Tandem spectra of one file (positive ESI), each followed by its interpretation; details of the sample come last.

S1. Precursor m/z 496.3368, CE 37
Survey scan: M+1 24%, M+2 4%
(104.1057 62) C5H14NO+, (105.1087 3), (124.9982 19) C2H6O4P+, (126.0002 1), (166.0597 3), (184.0720 100) C5H15NO4P+, (184.1437 2), (185.0725 3), (313.2679 1)
Call: Fragments are those of a lysophosphatidylcholine. Mass fits LPC 16:0, C24H50NO7P, as [M+H]+. Observed at 2.6 min.

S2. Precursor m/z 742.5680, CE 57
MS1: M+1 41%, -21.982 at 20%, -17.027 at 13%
(105.1013 1), (124.9985 14) C2H6O4P+, (135.1154 5) C10H15+, (141.1436 2), (155.1060 1), (162.9539 2), (184.0496 4), (184.0711 100) C5H15NO4P+, (322.0333 2)
Call: ether phosphatidylcholine; PC O-34:3; C42H80NO7P; [M+H]+. Observed at 2.4 min.

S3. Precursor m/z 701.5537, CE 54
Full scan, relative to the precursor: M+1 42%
(104.1083 4), (109.0982 1), (111.1126 2), (119.0851 2), (124.9989 21) C2H6O4P+, (125.0927 1), (147.0421 1), (166.1569 2), (184.0711 100) C5H15NO4P+, (185.0770 2), (276.2069 1), (699.6636 1)
Call: SM 34:2;O2, C39H77N2O6P, [M+H]+; sphingomyelin by its class-specific fragments. Only the total of carbons and double bonds is known. Observed at 2.4 min.

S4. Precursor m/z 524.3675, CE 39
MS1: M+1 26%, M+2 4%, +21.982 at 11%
(104.1057 63) C5H14NO+, (105.1089 2), (124.9981 15) C2H6O4P+, (166.0599 4), (184.0722 100) C5H15NO4P+, (184.1216 2), (184.1444 1), (185.0734 3), (341.3004 2)
Call: [M+H]+ of LPC 18:0, C26H54NO7P (rule-based lipid annotation). Observed at 2.6 min.

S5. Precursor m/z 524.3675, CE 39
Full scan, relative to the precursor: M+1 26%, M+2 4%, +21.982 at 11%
(104.1058 76) C5H14NO+, (105.1088 4), (124.9983 20) C2H6O4P+, (163.0117 1), (166.0605 6) C5H13NO3P+, (184.0719 100) C5H15NO4P+, (185.0733 6)
Call: Fragments are those of a lysophosphatidylcholine. Mass fits LPC 18:0, C26H54NO7P, as [M+H]+. Observed at 2.8 min.

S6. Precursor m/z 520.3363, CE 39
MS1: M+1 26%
(104.1052 49) C5H14NO+, (105.0697 1), (105.1098 3), (124.9984 10) C2H6O4P+, (166.0600 6), (184.0715 100) C5H15NO4P+, (185.0747 2), (185.0914 1)
Call: Level 3: LPC 18:2 | C26H50NO7P | [M+H]+. The chain is known only by its carbons and double bonds. Observed at 2.4 min.

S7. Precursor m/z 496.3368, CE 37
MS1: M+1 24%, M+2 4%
(104.1059 75) C5H14NO+, (105.1101 1), (124.9983 19) C2H6O4P+, (166.0607 2), (181.0211 1), (184.0726 100), (184.1443 2), (185.0745 4), (258.1060 1), (313.2686 1), (314.2717 1)
Call: Level 3: LPC 16:0 | C24H50NO7P | [M+H]+. Observed at 2.8 min.

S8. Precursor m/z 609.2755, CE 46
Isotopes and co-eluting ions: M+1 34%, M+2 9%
(111.0457 6), (124.0491 5), (147.1142 4), (159.0650 5), (160.0738 6) C10H10NO+, (174.0893 77) C11H12NO+, (184.0701 13), (192.0991 7) C11H14NO2+, (195.0634 100) C10H11O4+, (214.1171 4), (224.1245 6), (236.1254 9) C13H18NO3+, (237.1166 5), (276.1339 4), (327.0742 5), (336.1551 4) C21H22NO3+, (397.2072 16) C23H29N2O4+, (439.2005 4)
Call: [M+H]+ of C33H40N2O9: Reserpine, COC(=O)C1C2CC3c4[nH]c5cc(OC)ccc5c4CCN3CC2CC(OC(=O)c2cc(OC)c(OC)c(OC)c2)C1OC, or an isomer much like it. Likely class: Corynanthean-type alkaloids. Observed at 2.5 min.
Chance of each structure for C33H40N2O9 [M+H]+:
Reserpine, COC(=O)C1C2CC3c4[nH]c5cc(OC)ccc5c4CCN3CC2CC(OC(=O)c2cc(OC)c(OC)c(OC)c2)C1OC (0.44)
Methoserpidine, COC(=O)C1C2CC3c4[nH]c5ccc(OC)cc5c4CCN3CC2CC(OC(=O)c2cc(OC)c(OC)c(OC)c2)C1OC (0.09)
something else (0.47)

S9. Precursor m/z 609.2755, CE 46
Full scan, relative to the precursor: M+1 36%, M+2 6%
(104.1049 27), (152.0425 7), (159.0651 7), (166.0621 4), (167.0666 11), (174.0888 72) C11H12NO+, (184.0706 18) C9H12O4+•, (192.0979 7), (195.0628 100) C10H11O4+, (200.1051 7) C13H14NO+, (215.1131 7), (236.1255 9) C13H18NO3+, (266.1015 5), (336.1540 5), (365.1828 6) C22H25N2O3+, (383.1387 5), (397.2060 8), (448.1899 4)
Call: [M+H]+ of C33H40N2O9: Reserpine, COC(=O)C1C2CC3c4[nH]c5cc(OC)ccc5c4CCN3CC2CC(OC(=O)c2cc(OC)c(OC)c(OC)c2)C1OC, or an isomer much like it. Likely class: Corynanthean-type alkaloids. Observed at 2.9 min.
Chance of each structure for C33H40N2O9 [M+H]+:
Reserpine, COC(=O)C1C2CC3c4[nH]c5cc(OC)ccc5c4CCN3CC2CC(OC(=O)c2cc(OC)c(OC)c(OC)c2)C1OC (0.44)
Methoserpidine, COC(=O)C1C2CC3c4[nH]c5ccc(OC)cc5c4CCN3CC2CC(OC(=O)c2cc(OC)c(OC)c(OC)c2)C1OC (0.09)
something else (0.47)

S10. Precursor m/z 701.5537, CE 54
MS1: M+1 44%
(102.0892 3), (104.1045 4), (109.1018 1), (114.0649 35), (116.1042 3), (117.0894 2), (123.1168 4), (124.9978 19), (131.1049 2), (139.0730 2), (155.0769 2), (166.1575 2), (184.0714 100) C5H15NO4P+, (187.0725 2), (199.1434 2), (202.1063 5), (216.0137 2), (222.0811 2)
Call: sphingomyelin; SM 34:2;O2; C39H77N2O6P; [M+H]+. Observed at 2.8 min.

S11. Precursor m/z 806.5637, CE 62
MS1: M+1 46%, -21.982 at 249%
(102.0886 5), (115.0595 1), (124.9976 28) C2H6O4P+, (133.1027 2), (146.9787 6), (175.1422 1), (184.0714 100) C5H15NO4P+, (185.0734 2), (186.0735 3), (202.1032 2), (203.1770 9) C15H23+, (266.1220 2), (307.1962 2), (313.2690 2), (776.4158 1)
Call: Ion C46H81NO8P+, likely [M+H]+ of C46H80NO8P; structure open. Likely class: Glycerophospholipids. Observed at 2.9 min.

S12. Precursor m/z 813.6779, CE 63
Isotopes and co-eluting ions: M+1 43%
(104.1063 2), (124.9982 16) C2H6O4P+, (166.0606 2), (184.0718 100) C5H15NO4P+, (185.0747 5)
Call: [M+H]+ of SM 42:2;O2, C47H93N2O6P (rule-based lipid annotation). Observed at 2.4 min.

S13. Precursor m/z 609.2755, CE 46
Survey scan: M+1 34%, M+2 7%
(104.1054 13), (114.0646 11), (125.0002 6), (160.0777 4), (167.0695 4) C9H11O3+, (174.0893 100) C11H12NO+, (184.0710 31), (192.1009 4) C11H14NO2+, (195.0630 94) C10H11O4+, (200.1008 5), (204.1010 6), (215.1158 4) C13H15N2O+, (236.1261 10) C13H18NO3+, (253.1290 4), (365.1805 11) C19H27NO6+•, (383.1363 6), (397.2043 8), (448.1926 13) C23H30NO8+ loss of C10H11NO
Call: Level 3: C33H40N2O9 | [M+H]+ | Reserpine or isomer | COC(=O)C1C2CC3c4[nH]c5cc(OC)ccc5c4CCN3CC2CC(OC(=O)c2cc(OC)c(OC)c(OC)c2)C1OC. Class: Yohimbine alkaloids. Observed at 2.7 min.

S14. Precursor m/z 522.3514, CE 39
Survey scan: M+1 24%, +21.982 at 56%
(104.1056 72) C5H14NO+, (105.1091 3), (121.0985 1), (124.9980 18) C2H6O4P+, (166.0601 6) C5H13NO3P+, (184.0719 100) C5H15NO4P+, (185.0743 4)
Call: [M+H]+ of LPC 18:1, C26H52NO7P (rule-based lipid annotation). The chain is known only by its carbons and double bonds. Observed at 2.6 min.

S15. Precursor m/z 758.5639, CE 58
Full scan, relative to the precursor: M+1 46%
(104.1075 2), (124.9978 20) C2H6O4P+, (166.0582 4), (184.0407 2), (184.0718 100) C5H15NO4P+
Call: phosphatidylcholine; PC 34:2; C42H80NO8P; [M+H]+. Observed at 2.9 min.

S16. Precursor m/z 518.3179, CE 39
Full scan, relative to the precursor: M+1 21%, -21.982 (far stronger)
(104.1053 100) C5H14NO+, (105.0906 4), (114.0640 3), (123.1155 4), (133.0621 2), (133.0884 5), (146.9800 64) C2H5NaO4P+, (163.0694 4), (166.0634 2), (176.9871 4), (184.0743 9) C12H10NO+, (215.0864 2), (293.2397 4), (313.2706 21) C19H37O3+, (415.2243 5), (458.2842 2), (459.2407 22), (460.2412 5)
Call: Lipid LPC 16:0 (C24H50NO7P, [M+Na]+); chains and positions are not fixed. Observed at 2.7 min.

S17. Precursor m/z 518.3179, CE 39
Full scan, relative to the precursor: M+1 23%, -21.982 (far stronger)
(104.1057 100) C5H14NO+, (105.1102 11), (114.0643 5), (114.1036 7), (124.9969 5), (125.1316 4) C9H17+, (132.0993 2), (135.0905 2), (137.1325 2), (146.9787 35), (174.1059 3), (175.1414 2), (184.0726 5), (213.1282 2), (313.2012 2), (313.2701 34) C19H37O3+, (314.2715 4), (459.2444 28) C21H41NaO7P+ loss of C3H9N
Call: Lipid LPC 16:0 (C24H50NO7P, [M+Na]+); chains and positions are not fixed. Observed at 2.8 min.

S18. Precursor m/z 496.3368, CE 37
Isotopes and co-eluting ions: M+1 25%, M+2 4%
(104.1057 57) C5H14NO+, (105.1093 1), (124.9981 15) C2H6O4P+, (166.0595 5), (184.0723 100) C5H15NO4P+, (184.1214 2), (185.0740 4)
Call: LPC 16:0, C24H50NO7P, [M+H]+; lysophosphatidylcholine by its class-specific fragments. Observed at 2.4 min.

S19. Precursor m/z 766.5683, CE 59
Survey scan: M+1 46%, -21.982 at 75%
(103.0866 1), (103.1292 2), (104.1049 11) C5H14NO+, (105.0677 1), (112.1162 1), (115.0658 1), (121.0644 2), (124.9984 19) C2H6O4P+, (146.9787 3), (159.1135 2), (161.1317 1), (184.0393 2), (184.0713 100) C5H15NO4P+, (185.0753 8), (186.0735 1), (187.0734 3), (200.1399 2), (477.2339 2)
Call: Ion formula C44H81NO7P+; adduct and structure open. Observed at 2.7 min.

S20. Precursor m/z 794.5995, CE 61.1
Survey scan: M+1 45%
(104.1060 2), (109.0983 2), (114.0680 2), (124.9988 19) C2H6O4P+, (135.0074 2), (145.0974 1), (155.0796 1), (163.1093 1), (166.0619 3), (167.0606 1), (184.0713 100) C5H15NO4P+, (185.0759 1), (282.2641 1), (309.1527 2), (391.2464 1)
Call: Level 3: PC O-38:5 | C46H84NO7P | [M+H]+. Only the total of carbons and double bonds is known. Observed at 2.5 min.

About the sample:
Sample origin: Homo sapiens
Instrument: Agilent 6550 QTOF
Material: follicular fluid
Method: HILIC positive mode
Sample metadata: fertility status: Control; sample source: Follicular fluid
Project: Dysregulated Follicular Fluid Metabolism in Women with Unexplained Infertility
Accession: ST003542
